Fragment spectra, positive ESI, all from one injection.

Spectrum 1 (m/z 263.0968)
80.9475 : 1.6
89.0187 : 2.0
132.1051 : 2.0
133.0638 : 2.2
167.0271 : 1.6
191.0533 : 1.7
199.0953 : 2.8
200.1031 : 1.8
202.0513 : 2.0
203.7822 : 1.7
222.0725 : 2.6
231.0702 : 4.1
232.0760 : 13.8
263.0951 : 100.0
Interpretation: Best structure, with high confidence: Thiochrome, CC1=C(CCO)SC2=Nc3nc(C)ncc3CN21 (C12H14N4OS, [M+H]+). Observed at 64 s.
Peak assignments: 133.0638 = C9H9O+ | 167.0271 = C7H7N2OS+ (C5H8N2 lost) | 231.0702 = C11H11N4S+ (CH4O lost) | 232.0760 = C11H12N4S+• | 263.0951 = C12H15N4OS+ precursor
Ranked candidates for C12H14N4OS [M+H]+: Thiochrome, CC1=C(CCO)SC2=Nc3nc(C)ncc3CN21 (1.00) | something else (0.00)

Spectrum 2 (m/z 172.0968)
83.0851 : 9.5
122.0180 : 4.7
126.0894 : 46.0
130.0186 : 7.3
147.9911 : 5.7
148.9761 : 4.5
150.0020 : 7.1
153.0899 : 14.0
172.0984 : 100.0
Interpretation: Unknown. Observed at 135 s.

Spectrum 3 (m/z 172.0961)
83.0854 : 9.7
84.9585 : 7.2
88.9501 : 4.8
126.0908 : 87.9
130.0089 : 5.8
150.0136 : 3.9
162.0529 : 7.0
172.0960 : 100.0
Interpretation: C8H14NO3+; most likely C8H13NO3 as [M+H]+. No structure assigned. Likely class: Carboxylic acids and derivatives. Observed at 136 s.
Peak assignments: 83.0854 = C6H11+ (C2H3NO3 lost) | 126.0908 = C7H12NO+ (CH2O2 lost) | 172.0960 = C8H14NO3+ precursor
Ranked candidates for C8H13NO3 [M+H]+: Levetiracetam acid, CCC(C(=O)O)N1CCCC1=O (0.07) | CC1(C)CC(=O)NC(C(=O)O)C1 (in silico) (0.03) | something else (0.90)

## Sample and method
Sample origin: Homo sapiens
MS platform: maXis impact HD
Preparation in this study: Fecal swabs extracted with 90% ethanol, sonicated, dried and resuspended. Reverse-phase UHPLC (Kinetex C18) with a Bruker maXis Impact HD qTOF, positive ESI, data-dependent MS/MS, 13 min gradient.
Material: stool (fecal swab)
Method: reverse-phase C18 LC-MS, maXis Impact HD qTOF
Extract: 90% ethanol-water
Title: American Gut Phase 1 - Metabolomics
